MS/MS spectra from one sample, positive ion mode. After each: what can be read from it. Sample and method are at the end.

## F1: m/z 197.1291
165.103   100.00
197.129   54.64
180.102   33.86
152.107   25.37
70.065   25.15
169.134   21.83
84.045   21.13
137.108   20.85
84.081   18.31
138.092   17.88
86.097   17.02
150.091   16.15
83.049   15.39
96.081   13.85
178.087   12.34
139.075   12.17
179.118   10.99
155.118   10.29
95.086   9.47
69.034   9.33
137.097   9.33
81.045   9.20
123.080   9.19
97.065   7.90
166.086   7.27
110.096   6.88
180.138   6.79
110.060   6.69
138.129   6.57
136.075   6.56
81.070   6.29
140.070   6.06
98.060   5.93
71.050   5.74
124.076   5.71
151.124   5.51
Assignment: Ion formula probably C10H17N2O2+. Confidence 0.84. RT 2.2 min.
Peak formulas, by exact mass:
  m/z 197.129 C10H17N2O2+ (precursor)
  m/z 180.102 C10H14NO2+ (NH3 lost)
  m/z 179.118 C10H15N2O+ (H2O lost)
  m/z 169.134 C9H17N2O+ (CO lost)
  m/z 166.086 C9H12NO2+ (CH5N lost)
  m/z 165.103 C9H13N2O+ (CH4O lost)
  m/z 155.118 C8H15N2O+ (C2H2O lost)
  m/z 152.107 C9H14NO+ (CH3NO lost)
  m/z 151.124 C9H15N2+ (CH2O2 lost)
  m/z 150.091 C9H12NO+ (CH5NO lost)
  m/z 139.075 C8H11O2+ (C2H6N2 lost)
  m/z 138.129 C9H16N+ (CHNO2 lost)
  m/z 138.092 C8H12NO+ (C2H5NO lost)
  m/z 137.108 C8H13N2+ (C2H4O2 lost)
  m/z 137.097 C9H13O+ (CH4N2O lost)
  m/z 136.075 C8H10NO+ (C2H7NO lost)
  m/z 124.076 C7H10NO+ (C3H7NO lost)
  m/z 123.080 C8H11O+ (C2H6N2O lost)
  m/z 110.096 C7H12N+ (C3H5NO2 lost)
  m/z 110.060 C6H8NO+ (C4H9NO lost)
  m/z 98.060 C5H8NO+ (C5H9NO lost)
  m/z 97.065 C6H9O+ (C4H8N2O lost)
  m/z 96.081 C6H10N+ (C4H7NO2 lost)
  m/z 95.086 C7H11+ (C3H6N2O2 lost)
  m/z 86.097 C5H12N+ (C5H5NO2 lost)
  m/z 84.081 C5H10N+ (C5H7NO2 lost)
  m/z 84.045 C4H6NO+ (C6H11NO lost)
  m/z 83.049 C5H7O+ (C5H10N2O lost)
  m/z 81.070 C6H9+ (C4H8N2O2 lost)
  m/z 81.045 C4H5N2+ (C6H12O2 lost)
  m/z 71.050 C4H7O+ (C6H10N2O lost)
  m/z 70.065 C4H8N+ (C6H9NO2 lost)
  m/z 69.034 C4H5O+ (C6H12N2O lost)

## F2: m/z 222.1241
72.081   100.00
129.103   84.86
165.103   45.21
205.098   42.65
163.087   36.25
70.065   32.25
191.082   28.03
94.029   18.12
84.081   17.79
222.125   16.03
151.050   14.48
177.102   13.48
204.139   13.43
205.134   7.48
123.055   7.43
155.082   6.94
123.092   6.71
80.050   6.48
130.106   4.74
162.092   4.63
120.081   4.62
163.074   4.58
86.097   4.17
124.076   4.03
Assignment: The ion is C11H16N3O2+. Likely class: Carboxylic acids and derivatives. Confidence 0.96. RT 2.2 min.
Peak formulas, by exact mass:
  m/z 222.125 C11H16N3O2+ (precursor)
  m/z 205.098 C11H13N2O2+ (NH3 lost)
  m/z 191.082 C10H11N2O2+ (CH5N lost)
  m/z 177.102 C10H13N2O+ (CH3NO lost)
  m/z 165.103 C9H13N2O+ (C2H3NO lost)
  m/z 163.087 C9H11N2O+ (C2H5NO lost)
  m/z 162.092 C10H12NO+ (CH4N2O lost)
  m/z 155.082 C7H11N2O2+ (C4H5N lost)
  m/z 151.050 C7H7N2O2+ (C4H9N lost)
  m/z 129.103 C6H13N2O+ (C5H3NO lost)
  m/z 124.076 C7H10NO+ (C4H6N2O lost)
  m/z 123.092 C7H11N2+ (C4H5NO2 lost)
  m/z 123.055 C6H7N2O+ (C5H9NO lost)
  m/z 120.081 C8H10N+ (C3H6N2O2 lost)
  m/z 94.029 C5H4NO+ (C6H12N2O lost)
  m/z 86.097 C5H12N+ (C6H4N2O2 lost)
  m/z 84.081 C5H10N+ (C6H6N2O2 lost)
  m/z 80.050 C5H6N+ (C6H10N2O2 lost)
  m/z 72.081 C4H10N+ (C7H6N2O2 lost)
  m/z 70.065 C4H8N+ (C7H8N2O2 lost)

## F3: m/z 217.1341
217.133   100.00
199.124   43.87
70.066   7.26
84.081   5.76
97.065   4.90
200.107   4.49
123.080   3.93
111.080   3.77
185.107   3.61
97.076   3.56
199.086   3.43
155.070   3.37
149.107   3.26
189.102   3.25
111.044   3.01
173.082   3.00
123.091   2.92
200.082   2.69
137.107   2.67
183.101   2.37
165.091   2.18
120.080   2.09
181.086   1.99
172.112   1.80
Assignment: The ion is C13H17N2O+. Confidence 0.97. RT 2.2 min.
Peak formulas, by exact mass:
  m/z 217.133 C13H17N2O+ (precursor)
  m/z 200.107 C13H14NO+ (NH3 lost)
  m/z 199.124 C13H15N2+ (H2O lost)
  m/z 185.107 C12H13N2+ (CH4O lost)
  m/z 172.112 C12H14N+ (CH3NO lost)
  m/z 149.107 C9H13N2+ (C4H4O lost)
  m/z 137.107 C8H13N2+ (C5H4O lost)
  m/z 123.091 C7H11N2+ (C6H6O lost)
  m/z 123.080 C8H11O+ (C5H6N2 lost)
  m/z 120.080 C8H10N+ (C5H7NO lost)
  m/z 111.080 C7H11O+ (C6H6N2 lost)
  m/z 97.076 C5H9N2+ (C8H8O lost)
  m/z 97.065 C6H9O+ (C7H8N2 lost)
  m/z 84.081 C5H10N+ (C8H7NO lost)
  m/z 70.066 C4H8N+ (C9H9NO lost)

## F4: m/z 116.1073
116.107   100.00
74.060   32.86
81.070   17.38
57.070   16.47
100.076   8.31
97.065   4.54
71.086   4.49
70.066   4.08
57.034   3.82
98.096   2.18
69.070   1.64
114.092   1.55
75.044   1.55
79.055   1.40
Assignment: The ion is C6H14NO+. Confidence 1.00. RT 2.2 min.
Peak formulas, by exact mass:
  m/z 116.107 C6H14NO+ (precursor)
  m/z 100.076 C5H10NO+ (CH4 lost)
  m/z 98.096 C6H12N+ (H2O lost)
  m/z 81.070 C6H9+ (H2O + NH3 lost)
  m/z 74.060 C3H8NO+ (C3H6 lost)
  m/z 71.086 C5H11+ (CH3NO lost)
  m/z 70.066 C4H8N+ (C2H6O lost)
  m/z 69.070 C5H9+ (CH5NO lost)
  m/z 57.070 C4H9+ (C2H5NO lost)
  m/z 57.034 C3H5O+ (C3H9N lost)

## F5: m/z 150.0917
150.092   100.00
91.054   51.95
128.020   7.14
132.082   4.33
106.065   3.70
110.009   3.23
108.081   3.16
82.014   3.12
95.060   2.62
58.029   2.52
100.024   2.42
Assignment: The ion is C9H12NO+. Likely class: Benzene and substituted derivatives. Confidence 0.97. May be an in-source fragment of F1. RT 2.2 min.
Peak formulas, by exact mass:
  m/z 150.092 C9H12NO+ (precursor)
  m/z 132.082 C9H10N+ (H2O lost)
  m/z 108.081 C7H10N+ (C2H2O lost)
  m/z 106.065 C7H8N+ (C2H4O lost)
  m/z 91.054 C7H7+ (C2H5NO lost)
  m/z 58.029 C2H4NO+ (C7H8 lost)

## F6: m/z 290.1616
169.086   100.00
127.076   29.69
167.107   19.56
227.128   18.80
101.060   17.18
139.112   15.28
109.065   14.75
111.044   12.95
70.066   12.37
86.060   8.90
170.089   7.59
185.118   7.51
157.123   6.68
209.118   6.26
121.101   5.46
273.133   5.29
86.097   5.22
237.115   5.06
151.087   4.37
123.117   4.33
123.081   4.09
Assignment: C13H24NO6+; most likely C13H20O6 as [M+NH4]+. No structure assigned. Confidence 0.91. RT 2.2 min.
Possible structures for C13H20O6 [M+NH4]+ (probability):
  6,8-dioxotridecanedioic acid, O=C(O)CCCCC(=O)CC(=O)CCCCC(=O)O (5%)
  CCC1CC(=O)OC(C)CC(=O)OC(C)CC(=O)O1 (3%)
  CC(C)(CC(=O)CC(=O)CC(C)(C)C(=O)O)C(=O)O (in silico) (3%)
  other (89%)
Peak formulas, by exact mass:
  m/z 227.128 C12H19O4+ (CH5NO2 lost)
  m/z 209.118 C12H17O3+ (CH7NO3 lost)
  m/z 185.118 C10H17O3+ (C3H7NO3 lost)
  m/z 169.086 C9H13O3+ (C4H11NO3 lost)
  m/z 167.107 C10H15O2+ (C3H9NO4 lost)
  m/z 157.123 C9H17O2+ (C4H7NO4 lost)
  m/z 139.112 C9H15O+ (C4H9NO5 lost)
  m/z 127.076 C7H11O2+ (C6H13NO4 lost)
  m/z 123.117 C9H15+ (C4H9NO6 lost)
  m/z 123.081 C8H11O+ (C5H13NO5 lost)
  m/z 121.101 C9H13+ (C4H11NO6 lost)
  m/z 111.044 C6H7O2+ (C7H17NO4 lost)
  m/z 109.065 C7H9O+ (C6H15NO5 lost)
  m/z 101.060 C5H9O2+ (C8H15NO4 lost)

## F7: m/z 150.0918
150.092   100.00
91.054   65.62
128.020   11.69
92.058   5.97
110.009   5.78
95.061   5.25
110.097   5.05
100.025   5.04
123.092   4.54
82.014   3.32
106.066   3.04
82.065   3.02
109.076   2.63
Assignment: The ion is C9H12NO+. Likely class: Benzene and substituted derivatives. Confidence 0.97. RT 2.3 min.
Peak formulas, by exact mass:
  m/z 150.092 C9H12NO+ (precursor)
  m/z 106.066 C7H8N+ (C2H4O lost)
  m/z 91.054 C7H7+ (C2H5NO lost)
  m/z 82.065 C5H8N+ (C4H4O lost)

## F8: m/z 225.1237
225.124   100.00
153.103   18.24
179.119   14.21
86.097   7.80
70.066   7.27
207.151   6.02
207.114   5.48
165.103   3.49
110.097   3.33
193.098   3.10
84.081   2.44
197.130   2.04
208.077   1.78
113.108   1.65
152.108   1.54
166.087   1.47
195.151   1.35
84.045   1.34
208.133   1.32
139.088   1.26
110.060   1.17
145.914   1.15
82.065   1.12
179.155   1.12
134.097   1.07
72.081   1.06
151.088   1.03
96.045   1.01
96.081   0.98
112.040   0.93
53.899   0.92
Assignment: The ion is C11H17N2O3+. Confidence 0.99. RT 2.3 min.
Peak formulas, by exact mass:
  m/z 225.124 C11H17N2O3+ (precursor)
  m/z 193.098 C10H13N2O2+ (CH4O lost)
  m/z 179.119 C10H15N2O+ (CH2O2 lost)
  m/z 166.087 C9H12NO2+ (C2H5NO lost)
  m/z 165.103 C9H13N2O+ (C2H4O2 lost)
  m/z 153.103 C8H13N2O+ (C3H4O2 lost)
  m/z 152.108 C9H14NO+ (C2H3NO2 lost)
  m/z 151.088 C8H11N2O+ (C3H6O2 lost)
  m/z 139.088 C7H11N2O+ (C4H6O2 lost)
  m/z 134.097 C9H12N+ (C2H5NO3 lost)
  m/z 113.108 C6H13N2+ (C5H4O3 lost)
  m/z 112.040 C5H6NO2+ (C6H11NO lost)
  m/z 110.097 C7H12N+ (C4H5NO3 lost)
  m/z 110.060 C6H8NO+ (C5H9NO2 lost)
  m/z 96.081 C6H10N+ (C5H7NO3 lost)
  m/z 96.045 C5H6NO+ (C6H11NO2 lost)
  m/z 86.097 C5H12N+ (C6H5NO3 lost)
  m/z 84.081 C5H10N+ (C6H7NO3 lost)
  m/z 84.045 C4H6NO+ (C7H11NO2 lost)
  m/z 82.065 C5H8N+ (C6H9NO3 lost)
  m/z 72.081 C4H10N+ (C7H7NO3 lost)
  m/z 70.066 C4H8N+ (C7H9NO3 lost)

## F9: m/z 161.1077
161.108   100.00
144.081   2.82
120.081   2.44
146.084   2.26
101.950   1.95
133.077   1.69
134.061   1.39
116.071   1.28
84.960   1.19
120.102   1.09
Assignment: The ion is C10H13N2+. Confidence 0.98. RT 2.3 min.
Peak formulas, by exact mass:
  m/z 161.108 C10H13N2+ (precursor)
  m/z 146.084 C9H10N2+•
  m/z 144.081 C10H10N+ (NH3 lost)
  m/z 133.077 C8H9N2+ (C2H4 lost)
  m/z 120.081 C8H10N+ (C2H3N lost)

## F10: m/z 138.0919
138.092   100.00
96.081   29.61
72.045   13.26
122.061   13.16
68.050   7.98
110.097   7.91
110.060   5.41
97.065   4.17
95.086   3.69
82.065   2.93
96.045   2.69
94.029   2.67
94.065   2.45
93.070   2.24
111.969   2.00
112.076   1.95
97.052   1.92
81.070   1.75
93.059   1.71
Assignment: The ion is C8H12NO+. Confidence 0.99. RT 2.3 min.
Possible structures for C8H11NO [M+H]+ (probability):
  2-Acetyl-1-ethylpyrrole, CCn1cccc1C(C)=O (15%)
  other (85%)
Peak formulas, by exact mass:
  m/z 138.092 C8H12NO+ (precursor)
  m/z 122.061 C7H8NO+ (CH4 lost)
  m/z 112.076 C6H10NO+ (C2H2 lost)
  m/z 110.097 C7H12N+ (CO lost)
  m/z 110.060 C6H8NO+ (C2H4 lost)
  m/z 97.065 C6H9O+ (C2H3N lost)
  m/z 96.081 C6H10N+ (C2H2O lost)
  m/z 96.045 C5H6NO+ (C3H6 lost)
  m/z 95.086 C7H11+ (HNCO lost)
  m/z 94.065 C6H8N+ (C2H4O lost)
  m/z 94.029 C5H4NO+ (C3H8 lost)
  m/z 93.070 C7H9+ (CH3NO lost)
  m/z 82.065 C5H8N+ (C3H4O lost)
  m/z 81.070 C6H9+ (C2H3NO lost)
  m/z 72.045 C3H6NO+ (C5H6 lost)
  m/z 68.050 C4H6N+ (C4H6O lost)

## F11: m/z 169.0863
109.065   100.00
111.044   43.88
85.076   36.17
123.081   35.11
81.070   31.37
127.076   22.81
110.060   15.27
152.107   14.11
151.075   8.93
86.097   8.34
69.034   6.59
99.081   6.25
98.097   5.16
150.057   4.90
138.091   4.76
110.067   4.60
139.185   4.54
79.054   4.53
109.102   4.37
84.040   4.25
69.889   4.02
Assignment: C9H13O3+; most likely C9H12O3 as [M+H]+. No structure assigned. Confidence 0.93. RT 2.3 min.
Possible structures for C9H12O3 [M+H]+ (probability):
  3-methyl-2-(3-oxobutyl)-2H-furan-5-one, CC(=O)CCC1OC(=O)C=C1C (22%)
  3,5-dimethyl-5-(2-oxopropyl)furan-2-one, CC(=O)CC1(C)C=C(C)C(=O)O1 (10%)
  CC(=O)CCC1=C(C)COC1=O (in silico) (5%)
  other (63%)
Peak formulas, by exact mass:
  m/z 151.075 C9H11O2+ (H2O lost)
  m/z 127.076 C7H11O2+ (C2H2O lost)
  m/z 123.081 C8H11O+ (CH2O2 lost)
  m/z 111.044 C6H7O2+ (C3H6O lost)
  m/z 109.065 C7H9O+ (C2H4O2 lost)
  m/z 99.081 C6H11O+ (C3H2O2 lost)
  m/z 81.070 C6H9+ (C3H4O3 lost)
  m/z 79.054 C6H7+ (C3H6O3 lost)
  m/z 69.034 C4H5O+ (C5H8O2 lost)

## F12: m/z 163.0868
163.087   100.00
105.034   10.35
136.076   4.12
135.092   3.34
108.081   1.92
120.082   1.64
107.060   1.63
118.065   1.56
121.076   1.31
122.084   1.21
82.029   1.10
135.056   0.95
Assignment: The ion is C9H11N2O+. Confidence 1.00. RT 2.3 min.
Peak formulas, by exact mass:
  m/z 163.087 C9H11N2O+ (precursor)
  m/z 136.076 C8H10NO+ (HCN lost)
  m/z 135.092 C8H11N2+ (CO lost)
  m/z 135.056 C7H7N2O+ (C2H4 lost)
  m/z 122.084 C7H10N2+•
  m/z 121.076 C7H9N2+ (C2H2O lost)
  m/z 120.082 C8H10N+ (HNCO lost)
  m/z 118.065 C8H8N+ (CH3NO lost)
  m/z 108.081 C7H10N+ (C2HNO lost)
  m/z 107.060 C6H7N2+ (C3H4O lost)
  m/z 105.034 C7H5O+ (C2H6N2 lost)
  m/z 82.029 C4H4NO+ (C5H7N lost)

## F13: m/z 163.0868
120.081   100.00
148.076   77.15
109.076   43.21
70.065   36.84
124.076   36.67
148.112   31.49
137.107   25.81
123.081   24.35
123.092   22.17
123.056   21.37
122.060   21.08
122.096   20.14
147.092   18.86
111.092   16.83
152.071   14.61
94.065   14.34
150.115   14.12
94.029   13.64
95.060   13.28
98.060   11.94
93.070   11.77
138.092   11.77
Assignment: The ion is C9H11N2O+. Confidence 0.98. RT 2.3 min.
Peak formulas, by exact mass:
  m/z 124.076 C7H10NO+ (C2HN lost)
  m/z 123.081 C8H11O+ (CN2 lost)
  m/z 123.056 C6H7N2O+ (C3H4 lost)
  m/z 122.060 C7H8NO+ (C2H3N lost)
  m/z 120.081 C8H10N+ (HNCO lost)
  m/z 109.076 C6H9N2+ (C3H2O lost)
  m/z 98.060 C5H8NO+ (C4H3N lost)
  m/z 95.060 C5H7N2+ (C4H4O lost)
  m/z 94.065 C6H8N+ (C3H3NO lost)
  m/z 94.029 C5H4NO+ (C4H7N lost)
  m/z 93.070 C7H9+ (C2H2N2O lost)
  m/z 70.065 C4H8N+ (C5H3NO lost)

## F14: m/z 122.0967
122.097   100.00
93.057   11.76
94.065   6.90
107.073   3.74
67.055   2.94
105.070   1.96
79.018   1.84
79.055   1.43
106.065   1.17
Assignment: The ion is C8H12N+. Confidence 1.00. RT 2.3 min.
Peak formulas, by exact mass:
  m/z 122.097 C8H12N+ (precursor)
  m/z 107.073 C7H9N+•
  m/z 106.065 C7H8N+ (CH4 lost)
  m/z 105.070 C8H9+ (NH3 lost)
  m/z 94.065 C6H8N+ (C2H4 lost)
  m/z 93.057 C6H7N+•
  m/z 79.055 C6H7+ (C2H5N lost)
  m/z 67.055 C5H7+ (C3H5N lost)

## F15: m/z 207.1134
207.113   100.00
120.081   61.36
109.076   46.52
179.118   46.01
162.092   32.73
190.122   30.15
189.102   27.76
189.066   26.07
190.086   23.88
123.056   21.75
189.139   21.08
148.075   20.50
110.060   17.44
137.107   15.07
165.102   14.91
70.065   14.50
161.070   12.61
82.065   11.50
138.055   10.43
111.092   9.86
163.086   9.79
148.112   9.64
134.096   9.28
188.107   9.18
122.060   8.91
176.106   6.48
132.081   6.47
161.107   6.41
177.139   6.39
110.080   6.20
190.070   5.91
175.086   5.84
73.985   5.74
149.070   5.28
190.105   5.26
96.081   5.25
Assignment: The ion is C11H15N2O2+. Confidence 1.00. RT 2.3 min.
Peak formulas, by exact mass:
  m/z 207.113 C11H15N2O2+ (precursor)
  m/z 190.086 C11H12NO2+ (NH3 lost)
  m/z 189.102 C11H13N2O+ (H2O lost)
  m/z 179.118 C10H15N2O+ (CO lost)
  m/z 175.086 C10H11N2O+ (CH4O lost)
  m/z 165.102 C9H13N2O+ (C2H2O lost)
  m/z 163.086 C9H11N2O+ (C2H4O lost)
  m/z 162.092 C10H12NO+ (CH3NO lost)
  m/z 161.107 C10H13N2+ (CH2O2 lost)
  m/z 149.070 C8H9N2O+ (C3H6O lost)
  m/z 148.112 C10H14N+ (CHNO2 lost)
  m/z 148.075 C9H10NO+ (C2H5NO lost)
  m/z 138.055 C7H8NO2+ (C4H7N lost)
  m/z 137.107 C8H13N2+ (C3H2O2 lost)
  m/z 134.096 C9H12N+ (C2H3NO2 lost)
  m/z 132.081 C9H10N+ (C2H5NO2 lost)
  m/z 123.056 C6H7N2O+ (C5H8O lost)
  m/z 122.060 C7H8NO+ (C4H7NO lost)
  m/z 120.081 C8H10N+ (C3H5NO2 lost)
  m/z 111.092 C6H11N2+ (C5H4O2 lost)
  m/z 110.060 C6H8NO+ (C5H7NO lost)
  m/z 109.076 C6H9N2+ (C5H6O2 lost)
  m/z 96.081 C6H10N+ (C5H5NO2 lost)
  m/z 82.065 C5H8N+ (C6H7NO2 lost)
  m/z 70.065 C4H8N+ (C7H7NO2 lost)

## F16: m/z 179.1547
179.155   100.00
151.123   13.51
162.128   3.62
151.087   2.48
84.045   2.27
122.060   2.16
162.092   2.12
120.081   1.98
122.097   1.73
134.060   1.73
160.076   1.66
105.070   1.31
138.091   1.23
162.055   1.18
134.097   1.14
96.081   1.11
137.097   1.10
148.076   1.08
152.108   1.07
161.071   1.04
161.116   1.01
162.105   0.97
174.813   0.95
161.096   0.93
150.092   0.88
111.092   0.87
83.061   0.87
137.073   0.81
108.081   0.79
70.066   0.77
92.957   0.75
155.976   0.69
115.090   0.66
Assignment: The ion is C11H19N2+. Confidence 0.98. RT 2.3 min.
Peak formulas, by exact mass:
  m/z 179.155 C11H19N2+ (precursor)
  m/z 162.128 C11H16N+ (NH3 lost)
  m/z 151.123 C9H15N2+ (C2H4 lost)
  m/z 134.097 C9H12N+ (C2H7N lost)
  m/z 122.097 C8H12N+ (C3H7N lost)
  m/z 120.081 C8H10N+ (C3H9N lost)
  m/z 111.092 C6H11N2+ (C5H8 lost)
  m/z 108.081 C7H10N+ (C4H9N lost)
  m/z 105.070 C8H9+ (C3H10N2 lost)
  m/z 96.081 C6H10N+ (C5H9N lost)
  m/z 83.061 C4H7N2+ (C7H12 lost)
  m/z 70.066 C4H8N+ (C7H11N lost)

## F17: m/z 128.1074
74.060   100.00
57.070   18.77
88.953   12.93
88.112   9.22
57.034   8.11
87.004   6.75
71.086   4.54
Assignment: The ion is C7H14NO+. Confidence 0.99. RT 2.3 min.
Peak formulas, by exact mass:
  m/z 74.060 C3H8NO+ (C4H6 lost)
  m/z 71.086 C5H11+ (C2H3NO lost)
  m/z 57.070 C4H9+ (C3H5NO lost)
  m/z 57.034 C3H5O+ (C4H9N lost)

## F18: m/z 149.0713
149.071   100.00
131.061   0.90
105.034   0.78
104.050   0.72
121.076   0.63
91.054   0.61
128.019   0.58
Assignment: The ion is C8H9N2O+. Confidence 1.00. RT 2.3 min.
Peak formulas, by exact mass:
  m/z 149.071 C8H9N2O+ (precursor)
  m/z 131.061 C8H7N2+ (H2O lost)
  m/z 121.076 C7H9N2+ (CO lost)
  m/z 105.034 C7H5O+ (CH4N2 lost)
  m/z 104.050 C7H6N+ (CH3NO lost)
  m/z 91.054 C7H7+ (CH2N2O lost)

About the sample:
Organism or sample type: Homo sapiens
Instrument: Q Exactive
Study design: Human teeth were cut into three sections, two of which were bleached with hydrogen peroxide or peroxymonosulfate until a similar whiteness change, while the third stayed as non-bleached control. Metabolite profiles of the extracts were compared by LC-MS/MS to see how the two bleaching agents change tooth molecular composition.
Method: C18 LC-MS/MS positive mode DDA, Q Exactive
Material: tooth crown (enamel and dentin)
Treatment: hydrogen peroxide bleaching
Title: phase 3 300 human teeth samples
Tags: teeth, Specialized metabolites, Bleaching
